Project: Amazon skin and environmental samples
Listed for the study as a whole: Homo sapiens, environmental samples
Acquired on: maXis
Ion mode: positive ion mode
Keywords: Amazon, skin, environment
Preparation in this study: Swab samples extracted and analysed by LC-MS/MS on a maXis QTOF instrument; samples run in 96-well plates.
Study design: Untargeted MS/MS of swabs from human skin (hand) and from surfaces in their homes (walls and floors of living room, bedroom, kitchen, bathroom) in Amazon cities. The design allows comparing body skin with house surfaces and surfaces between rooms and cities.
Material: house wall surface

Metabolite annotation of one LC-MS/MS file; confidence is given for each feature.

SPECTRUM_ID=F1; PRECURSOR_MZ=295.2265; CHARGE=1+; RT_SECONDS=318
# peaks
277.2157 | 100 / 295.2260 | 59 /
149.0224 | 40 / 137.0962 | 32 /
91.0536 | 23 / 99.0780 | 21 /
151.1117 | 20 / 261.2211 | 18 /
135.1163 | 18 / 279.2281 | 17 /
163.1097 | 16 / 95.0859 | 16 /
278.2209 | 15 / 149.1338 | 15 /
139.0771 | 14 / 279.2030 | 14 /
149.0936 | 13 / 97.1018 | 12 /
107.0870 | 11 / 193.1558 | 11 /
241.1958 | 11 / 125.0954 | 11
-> Composition C18H31O3+; not identified further.
Peaks:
- 91.0536 C7H7+
- 95.0859 C7H11+
- 97.1018 C7H13+
- 125.0954 C8H13O+
- 135.1163 C10H15+
- 137.0962 C9H13O+
- 151.1117 C10H15O+
- 241.1958 C18H25+
- 277.2157 C18H29O2+
- 295.2260 C18H31O3+ precursor

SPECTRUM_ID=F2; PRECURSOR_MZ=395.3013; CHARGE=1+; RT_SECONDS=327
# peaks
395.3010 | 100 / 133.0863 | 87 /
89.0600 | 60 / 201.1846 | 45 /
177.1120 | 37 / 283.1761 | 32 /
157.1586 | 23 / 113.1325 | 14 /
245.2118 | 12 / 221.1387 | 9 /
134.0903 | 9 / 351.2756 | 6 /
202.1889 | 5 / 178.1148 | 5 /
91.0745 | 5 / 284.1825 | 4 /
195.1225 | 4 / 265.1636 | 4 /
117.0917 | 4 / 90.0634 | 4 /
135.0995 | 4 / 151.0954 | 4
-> Ion C20H43O7+, likely [M+H]+ of C20H42O7; structure open. Class: Organooxygen compounds.
Peaks:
- 89.0600 C4H9O2+
- 91.0745 C4H11O2+
- 113.1325 C8H17+
- 117.0917 C6H13O2+
- 133.0863 C6H13O3+
- 151.0954 C6H15O4+
- 157.1586 C10H21O+
- 177.1120 C8H17O4+
- 195.1225 C8H19O5+
- 201.1846 C12H25O2+
- 221.1387 C10H21O5+
- 245.2118 C14H29O3+
- 265.1636 C12H25O6+
- 283.1761 C12H27O7+
- 351.2756 C18H39O6+
- 395.3010 C20H43O7+ precursor
Structure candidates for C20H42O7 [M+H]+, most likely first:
- CCCCCCCCOCCOCCOCCOCCOCCOCCO (0.27)
- something else (0.73)

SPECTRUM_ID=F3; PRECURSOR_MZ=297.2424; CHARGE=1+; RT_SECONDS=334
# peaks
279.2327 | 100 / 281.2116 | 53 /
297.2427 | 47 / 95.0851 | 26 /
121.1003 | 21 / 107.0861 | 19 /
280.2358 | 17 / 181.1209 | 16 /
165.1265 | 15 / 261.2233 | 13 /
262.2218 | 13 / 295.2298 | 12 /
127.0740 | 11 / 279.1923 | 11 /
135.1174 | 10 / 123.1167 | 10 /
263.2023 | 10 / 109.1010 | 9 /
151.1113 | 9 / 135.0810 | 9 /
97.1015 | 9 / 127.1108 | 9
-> Composition C18H33O3+; not identified further.
Peaks:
- 95.0851 C7H11+
- 97.1015 C7H13+
- 107.0861 C8H11+
- 109.1010 C8H13+
- 121.1003 C9H13+
- 123.1167 C9H15+
- 127.1108 C8H15O+
- 135.0810 C9H11O+
- 135.1174 C10H15+
- 151.1113 C10H15O+
- 165.1265 C11H17O+
- 263.2023 C17H27O2+
- 279.2327 C18H31O2+
- 281.2116 C17H29O3+
- 297.2427 C18H33O3+ precursor

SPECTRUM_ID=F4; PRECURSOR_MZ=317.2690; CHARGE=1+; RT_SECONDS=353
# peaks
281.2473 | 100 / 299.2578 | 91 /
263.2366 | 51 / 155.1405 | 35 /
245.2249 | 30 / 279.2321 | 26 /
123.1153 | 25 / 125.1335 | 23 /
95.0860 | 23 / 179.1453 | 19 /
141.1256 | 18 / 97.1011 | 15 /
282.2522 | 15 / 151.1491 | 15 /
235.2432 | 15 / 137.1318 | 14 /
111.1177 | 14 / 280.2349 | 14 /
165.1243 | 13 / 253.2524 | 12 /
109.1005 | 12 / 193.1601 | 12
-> Ion C18H37O4+, likely [M+H]+ of C18H36O4; structure open. Class: Fatty Acyls.
Peaks:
- 95.0860 C7H11+
- 97.1011 C7H13+
- 109.1005 C8H13+
- 111.1177 C8H15+
- 125.1335 C9H17+
- 137.1318 C10H17+
- 151.1491 C11H19+
- 235.2432 C17H31+
- 245.2249 C18H29+
- 253.2524 C17H33O+
- 263.2366 C18H31O+
- 281.2473 C18H33O2+
- 299.2578 C18H35O3+
Structure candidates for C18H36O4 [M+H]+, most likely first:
- 9,10-Dihydroxystearic acid, CCCCCCCCC(O)C(O)CCCCCCCC(=O)O (0.13)
- 2,12-dihydroxyoctadecanoic acid, CCCCCCC(O)CCCCCCCCCC(O)C(=O)O (0.03)
- something else (0.84)

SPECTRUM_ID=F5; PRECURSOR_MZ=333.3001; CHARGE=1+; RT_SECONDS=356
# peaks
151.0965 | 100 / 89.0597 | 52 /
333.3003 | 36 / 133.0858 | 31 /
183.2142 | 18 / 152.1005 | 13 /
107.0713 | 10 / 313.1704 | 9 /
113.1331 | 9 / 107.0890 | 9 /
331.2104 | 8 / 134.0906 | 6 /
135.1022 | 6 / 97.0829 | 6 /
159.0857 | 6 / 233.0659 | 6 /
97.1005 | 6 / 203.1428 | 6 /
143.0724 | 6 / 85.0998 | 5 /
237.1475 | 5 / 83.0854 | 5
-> Ion C19H41O4+, likely [M+H]+ of C19H40O4; structure open. Class: Organooxygen compounds.
Peaks:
- 83.0854 C6H11+
- 97.1005 C7H13+
- 107.0713 C4H11O3+
- 113.1331 C8H17+
- 135.1022 C6H15O3+
- 151.0965 C6H15O4+
- 333.3003 C19H41O4+ precursor
Structure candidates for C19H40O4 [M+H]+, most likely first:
- 2-[2-(2-tridecoxyethoxy)ethoxy]ethanol, CCCCCCCCCCCCCOCCOCCOCCO (0.38)
- 2-[2-(2-tridecan-6-yloxyethoxy)ethoxy]ethanol, CCCCCCCC(CCCCC)OCCOCCOCCO (0.04)
- 2-[2-[2-(2-pentyloctoxy)ethoxy]ethoxy]ethanol, CCCCCCC(CCCCC)COCCOCCOCCO (0.04)
- something else (0.54)

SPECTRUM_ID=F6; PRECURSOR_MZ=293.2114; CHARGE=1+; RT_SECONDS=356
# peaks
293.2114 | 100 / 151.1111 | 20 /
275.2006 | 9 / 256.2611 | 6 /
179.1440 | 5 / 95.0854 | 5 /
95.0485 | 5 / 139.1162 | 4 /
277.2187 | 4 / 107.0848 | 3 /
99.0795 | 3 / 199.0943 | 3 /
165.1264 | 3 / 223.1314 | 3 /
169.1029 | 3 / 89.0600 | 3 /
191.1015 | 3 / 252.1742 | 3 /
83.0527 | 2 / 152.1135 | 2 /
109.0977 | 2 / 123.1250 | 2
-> Composition C18H29O3+; not identified further.
Peaks:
- 95.0485 C6H7O+
- 95.0854 C7H11+
- 99.0795 C6H11O+
- 107.0848 C8H11+
- 151.1111 C10H15O+
- 165.1264 C11H17O+
- 179.1440 C12H19O+
- 275.2006 C18H27O2+
- 293.2114 C18H29O3+ precursor
Structure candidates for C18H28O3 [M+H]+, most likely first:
- CC(=O)CCC=C(C)CCC=C(CCC=C(C)C)C(=O)O (0.13)
- something else (0.87)

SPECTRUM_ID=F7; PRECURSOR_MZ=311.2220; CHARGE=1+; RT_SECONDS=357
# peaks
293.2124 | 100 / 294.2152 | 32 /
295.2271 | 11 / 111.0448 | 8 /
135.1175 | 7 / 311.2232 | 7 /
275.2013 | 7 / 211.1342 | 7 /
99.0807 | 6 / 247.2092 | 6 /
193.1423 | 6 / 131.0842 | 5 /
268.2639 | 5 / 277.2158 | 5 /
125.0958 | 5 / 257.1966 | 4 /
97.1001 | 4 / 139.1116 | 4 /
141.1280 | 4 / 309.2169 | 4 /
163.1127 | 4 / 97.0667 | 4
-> Composition C18H31O4+; not identified further.
Peaks:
- 99.0807 C6H11O+
- 111.0448 C6H7O2+
- 125.0958 C8H13O+
- 135.1175 C10H15+
- 139.1116 C9H15O+
- 141.1280 C9H17O+
- 193.1423 C9H21O4+
- 211.1342 C12H19O3+
- 275.2013 C18H27O2+
- 293.2124 C18H29O3+

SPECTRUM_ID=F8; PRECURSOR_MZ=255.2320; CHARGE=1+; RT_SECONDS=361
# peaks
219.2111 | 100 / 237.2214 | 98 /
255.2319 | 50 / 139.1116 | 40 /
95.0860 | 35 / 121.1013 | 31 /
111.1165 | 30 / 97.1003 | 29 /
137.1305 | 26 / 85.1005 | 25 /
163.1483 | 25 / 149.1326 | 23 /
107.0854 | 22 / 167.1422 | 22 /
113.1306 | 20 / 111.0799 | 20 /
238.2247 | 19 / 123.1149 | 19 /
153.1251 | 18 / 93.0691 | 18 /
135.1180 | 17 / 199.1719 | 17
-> Composition C16H31O2+; not identified further.
Peaks:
- 85.1005 C6H13+
- 93.0691 C7H9+
- 95.0860 C7H11+
- 97.1003 C7H13+
- 107.0854 C8H11+
- 111.0799 C7H11O+
- 111.1165 C8H15+
- 121.1013 C9H13+
- 139.1116 C9H15O+
- 167.1422 C11H19O+
- 219.2111 C16H27+
- 237.2214 C16H29O+
- 255.2319 C16H31O2+ precursor

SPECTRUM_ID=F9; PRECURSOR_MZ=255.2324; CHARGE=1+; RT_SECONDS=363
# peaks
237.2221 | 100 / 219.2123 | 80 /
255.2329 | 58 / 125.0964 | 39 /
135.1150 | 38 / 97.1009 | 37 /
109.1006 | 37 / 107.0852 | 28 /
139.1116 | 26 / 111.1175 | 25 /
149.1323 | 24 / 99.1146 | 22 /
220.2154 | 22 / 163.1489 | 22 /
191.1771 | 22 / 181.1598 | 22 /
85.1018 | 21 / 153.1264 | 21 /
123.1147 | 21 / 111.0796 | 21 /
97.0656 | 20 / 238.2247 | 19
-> Composition C16H31O2+; not identified further.
Peaks:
- 85.1018 C6H13+
- 97.0656 C6H9O+
- 97.1009 C7H13+
- 107.0852 C8H11+
- 109.1006 C8H13+
- 111.0796 C7H11O+
- 111.1175 C8H15+
- 125.0964 C8H13O+
- 139.1116 C9H15O+
- 153.1264 C10H17O+
- 181.1598 C12H21O+
- 237.2221 C16H29O+
- 255.2329 C16H31O2+ precursor

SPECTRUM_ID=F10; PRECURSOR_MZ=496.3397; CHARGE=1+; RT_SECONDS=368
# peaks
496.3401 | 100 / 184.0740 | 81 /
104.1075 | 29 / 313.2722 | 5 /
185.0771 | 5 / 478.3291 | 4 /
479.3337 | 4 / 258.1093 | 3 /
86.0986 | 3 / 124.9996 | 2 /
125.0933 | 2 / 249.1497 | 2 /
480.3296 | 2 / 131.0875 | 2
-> Lipid: LPC 16:0 (C24H50NO7P, [M+H]+).
Peaks:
- 104.1075 C5H14NO+
- 184.0740 C5H15NO4P+
- 258.1093 C8H21NO6P+
- 313.2722 C19H37O3+
- 478.3291 C24H49NO6P+
- 496.3401 C24H51NO7P+ precursor

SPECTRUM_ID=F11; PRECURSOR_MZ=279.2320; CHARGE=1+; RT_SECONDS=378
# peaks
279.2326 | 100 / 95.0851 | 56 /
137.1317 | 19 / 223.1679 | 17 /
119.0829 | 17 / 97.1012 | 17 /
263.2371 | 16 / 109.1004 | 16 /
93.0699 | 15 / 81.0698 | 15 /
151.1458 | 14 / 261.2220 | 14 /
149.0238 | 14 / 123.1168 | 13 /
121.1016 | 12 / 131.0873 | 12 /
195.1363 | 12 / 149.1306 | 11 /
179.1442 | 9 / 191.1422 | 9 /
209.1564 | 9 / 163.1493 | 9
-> Composition C18H31O2+; not identified further.
Peaks:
- 81.0698 C6H9+
- 93.0699 C7H9+
- 95.0851 C7H11+
- 97.1012 C7H13+
- 109.1004 C8H13+
- 121.1016 C9H13+
- 123.1168 C9H15+
- 137.1317 C10H17+
- 179.1442 C12H19O+
- 191.1422 C13H19O+
- 223.1679 C14H23O2+
- 261.2220 C18H29O+
- 279.2326 C18H31O2+ precursor

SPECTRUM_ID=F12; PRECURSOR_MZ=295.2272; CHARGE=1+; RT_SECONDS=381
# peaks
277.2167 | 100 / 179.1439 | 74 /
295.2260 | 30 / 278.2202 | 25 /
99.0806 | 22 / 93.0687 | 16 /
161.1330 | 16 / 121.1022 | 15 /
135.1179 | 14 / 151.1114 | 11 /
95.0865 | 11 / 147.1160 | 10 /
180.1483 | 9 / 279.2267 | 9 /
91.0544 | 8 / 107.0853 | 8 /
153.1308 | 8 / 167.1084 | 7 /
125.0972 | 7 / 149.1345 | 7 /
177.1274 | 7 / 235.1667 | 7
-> C18H30O3, [M+H]+: FA 18:3;O or an isomer (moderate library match). Class: fatty acid.
Peaks:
- 91.0544 C7H7+
- 95.0865 C7H11+
- 99.0806 C6H11O+
- 107.0853 C8H11+
- 121.1022 C9H13+
- 147.1160 C11H15+
- 151.1114 C10H15O+
- 161.1330 C12H17+
- 177.1274 C12H17O+
- 179.1439 C12H19O+
- 277.2167 C18H29O2+
- 295.2260 C18H31O3+ precursor

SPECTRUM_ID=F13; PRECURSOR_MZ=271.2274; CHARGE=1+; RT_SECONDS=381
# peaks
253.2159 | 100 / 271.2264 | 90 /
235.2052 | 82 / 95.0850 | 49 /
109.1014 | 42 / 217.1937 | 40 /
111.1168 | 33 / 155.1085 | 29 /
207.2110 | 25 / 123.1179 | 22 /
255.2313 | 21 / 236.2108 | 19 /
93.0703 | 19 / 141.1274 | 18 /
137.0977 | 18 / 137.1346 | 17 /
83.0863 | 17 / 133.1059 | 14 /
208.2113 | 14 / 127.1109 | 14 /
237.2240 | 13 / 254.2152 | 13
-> Composition C16H31O3+; not identified further.
Peaks:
- 83.0863 C6H11+
- 93.0703 C7H9+
- 95.0850 C7H11+
- 109.1014 C8H13+
- 111.1168 C8H15+
- 123.1179 C9H15+
- 127.1109 C8H15O+
- 141.1274 C9H17O+
- 207.2110 C15H27+
- 217.1937 C16H25+
- 235.2052 C16H27O+
- 253.2159 C16H29O2+
- 271.2264 C16H31O3+ precursor

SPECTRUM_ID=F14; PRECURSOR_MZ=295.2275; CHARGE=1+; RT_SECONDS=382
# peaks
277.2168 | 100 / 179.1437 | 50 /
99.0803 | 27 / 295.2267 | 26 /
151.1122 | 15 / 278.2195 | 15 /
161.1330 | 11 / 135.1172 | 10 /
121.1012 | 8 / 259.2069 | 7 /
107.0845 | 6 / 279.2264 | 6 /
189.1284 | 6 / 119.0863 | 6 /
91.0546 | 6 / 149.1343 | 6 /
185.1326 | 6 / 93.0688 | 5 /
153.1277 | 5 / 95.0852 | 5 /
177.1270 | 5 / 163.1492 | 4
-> C18H30O3, seen as [M+H]+: FA 18:3;O. Class: fatty acid.
Peaks:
- 91.0546 C7H7+
- 95.0852 C7H11+
- 99.0803 C6H11O+
- 107.0845 C8H11+
- 119.0863 C9H11+
- 121.1012 C9H13+
- 135.1172 C10H15+
- 151.1122 C10H15O+
- 153.1277 C10H17O+
- 161.1330 C12H17+
- 163.1492 C12H19+
- 177.1270 C12H17O+
- 179.1437 C12H19O+
- 277.2168 C18H29O2+
- 295.2267 C18H31O3+ precursor

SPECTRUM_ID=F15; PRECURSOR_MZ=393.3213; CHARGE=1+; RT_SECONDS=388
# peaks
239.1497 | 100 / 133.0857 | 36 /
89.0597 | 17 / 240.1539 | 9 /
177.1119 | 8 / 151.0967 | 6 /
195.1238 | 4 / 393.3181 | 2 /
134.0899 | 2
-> Ion C21H45O6+, likely [M+H]+ of C21H44O6; structure open. Class: Organooxygen compounds.
Peaks:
- 151.0967 C6H15O4+
- 239.1497 C10H23O6+
- 393.3181 C21H45O6+ precursor
Structure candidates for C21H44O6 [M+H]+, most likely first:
- 2-[2-[2-[2-(2-undecoxyethoxy)ethoxy]ethoxy]ethoxy]ethanol, CCCCCCCCCCCOCCOCCOCCOCCOCCO (0.18)
- CCCCCCCCCC(C)OCCOCCOCCOCCOCCO (0.12)
- something else (0.70)

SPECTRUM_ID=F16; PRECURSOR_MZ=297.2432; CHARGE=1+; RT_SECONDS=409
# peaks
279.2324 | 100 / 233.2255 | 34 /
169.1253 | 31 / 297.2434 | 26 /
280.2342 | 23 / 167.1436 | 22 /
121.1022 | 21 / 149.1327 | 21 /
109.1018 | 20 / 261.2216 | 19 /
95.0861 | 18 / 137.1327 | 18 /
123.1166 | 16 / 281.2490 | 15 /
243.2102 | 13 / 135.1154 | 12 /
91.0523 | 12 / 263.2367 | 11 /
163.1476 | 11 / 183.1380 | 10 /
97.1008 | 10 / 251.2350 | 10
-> Composition C18H33O3+; not identified further.
Peaks:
- 95.0861 C7H11+
- 97.1008 C7H13+
- 109.1018 C8H13+
- 121.1022 C9H13+
- 123.1166 C9H15+
- 137.1327 C10H17+
- 149.1327 C11H17+
- 163.1476 C12H19+
- 167.1436 C11H19O+
- 183.1380 C11H19O2+
- 233.2255 C17H29+
- 243.2102 C18H27+
- 261.2216 C18H29O+
- 279.2324 C18H31O2+
- 297.2434 C18H33O3+ precursor

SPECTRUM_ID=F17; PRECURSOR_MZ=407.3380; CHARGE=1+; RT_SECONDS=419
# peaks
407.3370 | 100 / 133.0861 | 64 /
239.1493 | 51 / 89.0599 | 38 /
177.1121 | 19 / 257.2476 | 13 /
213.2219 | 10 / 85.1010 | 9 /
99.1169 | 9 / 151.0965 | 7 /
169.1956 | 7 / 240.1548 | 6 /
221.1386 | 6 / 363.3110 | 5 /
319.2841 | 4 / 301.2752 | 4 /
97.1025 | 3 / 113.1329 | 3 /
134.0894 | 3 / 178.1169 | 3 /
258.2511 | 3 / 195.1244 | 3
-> Formula C22H46O6, ion [M+H]+. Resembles Laureth-5 (CCCCCCCCCCCCOCCOCCOCCOCCOCCO) but not peak for peak; possibly an isomer. Chain, branch and double-bond positions are not determined. Belongs to Organic oxygen compounds > Organooxygen compounds.
Peaks:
- 85.1010 C6H13+
- 99.1169 C7H15+
- 113.1329 C8H17+
- 151.0965 C6H15O4+
- 169.1956 C12H25+
- 239.1493 C10H23O6+
- 407.3370 C22H47O6+ precursor

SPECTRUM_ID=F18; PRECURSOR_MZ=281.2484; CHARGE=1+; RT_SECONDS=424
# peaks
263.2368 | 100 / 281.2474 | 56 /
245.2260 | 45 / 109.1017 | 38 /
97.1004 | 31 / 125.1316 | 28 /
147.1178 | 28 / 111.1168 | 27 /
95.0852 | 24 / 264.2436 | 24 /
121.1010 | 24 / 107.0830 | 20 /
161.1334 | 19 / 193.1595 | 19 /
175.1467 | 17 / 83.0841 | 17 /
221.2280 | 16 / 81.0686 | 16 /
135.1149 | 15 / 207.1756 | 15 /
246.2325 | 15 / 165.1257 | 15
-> Composition C18H33O2+; not identified further.
Peaks:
- 95.0852 C7H11+
- 97.1004 C7H13+
- 109.1017 C8H13+
- 111.1168 C8H15+
- 121.1010 C9H13+
- 125.1316 C9H17+
- 147.1178 C11H15+
- 193.1595 C13H21O+
- 207.1756 C14H23O+
- 245.2260 C18H29+
- 263.2368 C18H31O+
- 281.2474 C18H33O2+ precursor

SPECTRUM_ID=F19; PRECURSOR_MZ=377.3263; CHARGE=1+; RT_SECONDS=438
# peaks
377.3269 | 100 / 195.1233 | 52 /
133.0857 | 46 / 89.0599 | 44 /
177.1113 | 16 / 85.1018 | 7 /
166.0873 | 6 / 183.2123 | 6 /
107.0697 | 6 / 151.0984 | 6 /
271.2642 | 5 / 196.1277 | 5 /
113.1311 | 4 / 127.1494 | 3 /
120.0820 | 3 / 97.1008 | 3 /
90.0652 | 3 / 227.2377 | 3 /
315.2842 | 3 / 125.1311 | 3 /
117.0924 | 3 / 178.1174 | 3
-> Ion C21H45O5+, likely [M+H]+ of C21H44O5; structure open. Class: Organooxygen compounds.
Peaks:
- 85.1018 C6H13+
- 97.1008 C7H13+
- 107.0697 C4H11O3+
- 195.1233 C8H19O5+
- 227.2377 C15H31O+
- 271.2642 C17H35O2+
- 377.3269 C21H45O5+ precursor
Structure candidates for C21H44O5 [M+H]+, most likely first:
- 2-[2-[2-(2-tridecoxyethoxy)ethoxy]ethoxy]ethanol, CCCCCCCCCCCCCOCCOCCOCCOCCO (0.43)
- 2-[2-[2-[2-(11-methyldodecoxy)ethoxy]ethoxy]ethoxy]ethanol, CC(C)CCCCCCCCCCOCCOCCOCCOCCO (0.05)
- something else (0.52)

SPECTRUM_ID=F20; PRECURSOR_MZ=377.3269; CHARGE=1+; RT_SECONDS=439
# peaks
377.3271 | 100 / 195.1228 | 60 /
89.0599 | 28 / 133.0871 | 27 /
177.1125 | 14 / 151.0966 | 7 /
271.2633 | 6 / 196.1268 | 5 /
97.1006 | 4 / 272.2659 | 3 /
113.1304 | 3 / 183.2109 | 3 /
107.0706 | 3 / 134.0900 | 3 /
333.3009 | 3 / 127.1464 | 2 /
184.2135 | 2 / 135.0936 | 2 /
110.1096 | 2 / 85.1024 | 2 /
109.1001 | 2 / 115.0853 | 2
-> Ion C21H45O5+, likely [M+H]+ of C21H44O5; structure open. Class: Organooxygen compounds.
Peaks:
- 97.1006 C7H13+
- 107.0706 C4H11O3+
- 151.0966 C6H15O4+
- 183.2109 C13H27+
- 195.1228 C8H19O5+
- 271.2633 C17H35O2+
- 333.3009 C19H41O4+
- 377.3271 C21H45O5+ precursor
Structure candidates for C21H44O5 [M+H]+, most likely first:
- 2-[2-[2-(2-tridecoxyethoxy)ethoxy]ethoxy]ethanol, CCCCCCCCCCCCCOCCOCCOCCOCCO (0.43)
- 2-[2-[2-[2-(11-methyldodecoxy)ethoxy]ethoxy]ethoxy]ethanol, CC(C)CCCCCCCCCCOCCOCCOCCOCCO (0.05)
- something else (0.52)

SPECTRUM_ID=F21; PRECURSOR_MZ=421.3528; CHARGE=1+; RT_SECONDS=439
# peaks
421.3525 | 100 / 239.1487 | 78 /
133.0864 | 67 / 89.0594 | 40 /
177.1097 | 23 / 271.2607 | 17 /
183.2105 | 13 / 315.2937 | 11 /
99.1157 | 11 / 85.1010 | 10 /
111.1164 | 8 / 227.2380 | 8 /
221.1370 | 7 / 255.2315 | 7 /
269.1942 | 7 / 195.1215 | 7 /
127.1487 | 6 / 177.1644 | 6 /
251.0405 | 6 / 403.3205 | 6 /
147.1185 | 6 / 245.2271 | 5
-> Composition C23H49O6+; not identified further. Class: Organooxygen compounds.
Peaks:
- 85.1010 C6H13+
- 111.1164 C8H15+
- 127.1487 C9H19+
- 177.1644 C13H21+
- 183.2105 C13H27+
- 195.1215 C8H19O5+
- 227.2380 C15H31O+
- 239.1487 C10H23O6+
- 421.3525 C23H49O6+ precursor

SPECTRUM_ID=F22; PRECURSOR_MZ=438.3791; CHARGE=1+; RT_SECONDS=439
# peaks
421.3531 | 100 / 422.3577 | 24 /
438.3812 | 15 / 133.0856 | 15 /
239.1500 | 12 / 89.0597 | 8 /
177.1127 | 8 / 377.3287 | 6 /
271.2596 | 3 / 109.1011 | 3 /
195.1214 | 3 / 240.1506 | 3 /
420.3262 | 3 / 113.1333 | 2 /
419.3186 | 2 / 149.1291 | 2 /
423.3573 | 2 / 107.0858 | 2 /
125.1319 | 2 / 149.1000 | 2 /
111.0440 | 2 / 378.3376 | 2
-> Ion C23H52NO6+, likely [M+NH4]+ of C23H48O6; structure open. Class: Organooxygen compounds.
Peaks:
- 239.1500 C10H23O6+
- 377.3287 C21H45O5+
- 421.3531 C23H49O6+
- 438.3812 C23H52NO6+ precursor
Structure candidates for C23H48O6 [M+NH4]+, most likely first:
- 2-[2-[2-[2-(2-tridecoxyethoxy)ethoxy]ethoxy]ethoxy]ethanol, CCCCCCCCCCCCCOCCOCCOCCOCCOCCO (0.37)
- CCCCCCCCCCC(C)COCCOCCOCCOCCOCCO (in silico) (0.03)
- something else (0.60)

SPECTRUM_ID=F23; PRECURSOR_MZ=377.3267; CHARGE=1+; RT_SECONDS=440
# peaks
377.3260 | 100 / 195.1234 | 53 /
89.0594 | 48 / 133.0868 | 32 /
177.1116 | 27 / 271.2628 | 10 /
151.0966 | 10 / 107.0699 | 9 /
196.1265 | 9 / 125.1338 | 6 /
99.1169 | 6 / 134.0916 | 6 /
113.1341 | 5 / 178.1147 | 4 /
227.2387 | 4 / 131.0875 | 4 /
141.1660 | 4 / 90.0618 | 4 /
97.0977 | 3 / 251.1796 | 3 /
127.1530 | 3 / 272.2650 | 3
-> Ion C21H45O5+, likely [M+H]+ of C21H44O5; structure open. Class: Organooxygen compounds.
Peaks:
- 99.1169 C7H15+
- 107.0699 C4H11O3+
- 151.0966 C6H15O4+
- 195.1234 C8H19O5+
- 271.2628 C17H35O2+
- 377.3260 C21H45O5+ precursor
Structure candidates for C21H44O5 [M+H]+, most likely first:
- 2-[2-[2-(2-tridecoxyethoxy)ethoxy]ethoxy]ethanol, CCCCCCCCCCCCCOCCOCCOCCOCCO (0.43)
- 2-[2-[2-[2-(11-methyldodecoxy)ethoxy]ethoxy]ethoxy]ethanol, CC(C)CCCCCCCCCCOCCOCCOCCOCCO (0.05)
- something else (0.52)

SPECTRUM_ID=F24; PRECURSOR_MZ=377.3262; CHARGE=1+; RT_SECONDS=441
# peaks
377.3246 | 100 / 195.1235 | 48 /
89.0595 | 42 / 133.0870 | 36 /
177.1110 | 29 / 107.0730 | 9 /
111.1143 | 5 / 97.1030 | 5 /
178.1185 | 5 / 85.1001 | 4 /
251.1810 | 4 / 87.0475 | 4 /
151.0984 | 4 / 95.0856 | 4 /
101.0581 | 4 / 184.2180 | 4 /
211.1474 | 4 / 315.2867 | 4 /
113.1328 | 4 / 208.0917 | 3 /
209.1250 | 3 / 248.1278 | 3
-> Ion C21H45O5+, likely [M+H]+ of C21H44O5; structure open. Class: Organooxygen compounds.
Peaks:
- 85.1001 C6H13+
- 95.0856 C7H11+
- 113.1328 C8H17+
- 195.1235 C8H19O5+
- 377.3246 C21H45O5+ precursor
Structure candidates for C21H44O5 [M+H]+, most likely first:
- 2-[2-[2-(2-tridecoxyethoxy)ethoxy]ethoxy]ethanol, CCCCCCCCCCCCCOCCOCCOCCOCCO (0.43)
- 2-[2-[2-[2-(11-methyldodecoxy)ethoxy]ethoxy]ethoxy]ethanol, CC(C)CCCCCCCCCCOCCOCCOCCOCCO (0.05)
- something else (0.52)

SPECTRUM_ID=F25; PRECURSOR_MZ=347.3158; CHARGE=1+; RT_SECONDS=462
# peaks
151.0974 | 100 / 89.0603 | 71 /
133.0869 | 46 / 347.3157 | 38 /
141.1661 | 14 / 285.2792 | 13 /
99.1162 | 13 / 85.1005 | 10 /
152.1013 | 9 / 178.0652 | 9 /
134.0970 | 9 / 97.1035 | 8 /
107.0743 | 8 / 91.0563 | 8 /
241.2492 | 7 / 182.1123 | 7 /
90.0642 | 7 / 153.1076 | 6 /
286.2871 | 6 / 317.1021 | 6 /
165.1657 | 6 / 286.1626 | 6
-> Ion C20H43O4+, likely [M+H]+ of C20H42O4; structure open. Class: Organooxygen compounds.
Peaks:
- 85.1005 C6H13+
- 99.1162 C7H15+
- 151.0974 C6H15O4+
- 285.2792 C18H37O2+
- 347.3157 C20H43O4+ precursor
Structure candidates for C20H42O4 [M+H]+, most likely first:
- 2-[2-(2-tetradecoxyethoxy)ethoxy]ethanol, CCCCCCCCCCCCCCOCCOCCOCCO (0.59)
- something else (0.41)

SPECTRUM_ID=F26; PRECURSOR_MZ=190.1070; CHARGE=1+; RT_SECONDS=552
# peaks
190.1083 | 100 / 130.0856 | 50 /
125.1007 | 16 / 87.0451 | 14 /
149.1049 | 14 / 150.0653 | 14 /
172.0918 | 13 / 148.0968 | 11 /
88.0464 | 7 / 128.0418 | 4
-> Composition C8H16NO4+; not identified further.
Peaks:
- 87.0451 C4H7O2+
- 130.0856 C6H12NO2+
- 148.0968 C6H14NO3+
- 190.1083 C8H16NO4+ precursor

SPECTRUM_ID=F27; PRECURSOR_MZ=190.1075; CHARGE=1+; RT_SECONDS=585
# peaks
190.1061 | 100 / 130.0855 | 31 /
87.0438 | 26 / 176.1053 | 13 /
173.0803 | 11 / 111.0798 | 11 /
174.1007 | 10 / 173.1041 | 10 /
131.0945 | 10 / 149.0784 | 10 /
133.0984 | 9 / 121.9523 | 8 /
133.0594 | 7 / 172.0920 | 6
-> Composition C8H16NO4+; not identified further.
Peaks:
- 87.0438 C4H7O2+
- 111.0798 C7H11O+
- 130.0855 C6H12NO2+
- 173.0803 C8H13O4+
- 190.1061 C8H16NO4+ precursor

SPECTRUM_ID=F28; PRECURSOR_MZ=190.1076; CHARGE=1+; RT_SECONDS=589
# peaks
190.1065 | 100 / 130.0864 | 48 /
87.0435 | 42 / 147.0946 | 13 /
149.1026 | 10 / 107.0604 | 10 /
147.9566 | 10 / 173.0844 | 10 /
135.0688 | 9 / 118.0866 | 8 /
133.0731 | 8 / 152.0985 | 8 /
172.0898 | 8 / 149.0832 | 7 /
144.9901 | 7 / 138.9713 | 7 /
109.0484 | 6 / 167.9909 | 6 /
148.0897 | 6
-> Composition C8H16NO4+; not identified further.
Peaks:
- 87.0435 C4H7O2+
- 118.0866 C5H12NO2+
- 130.0864 C6H12NO2+
- 135.0688 C8H9NO+•
- 190.1065 C8H16NO4+ precursor
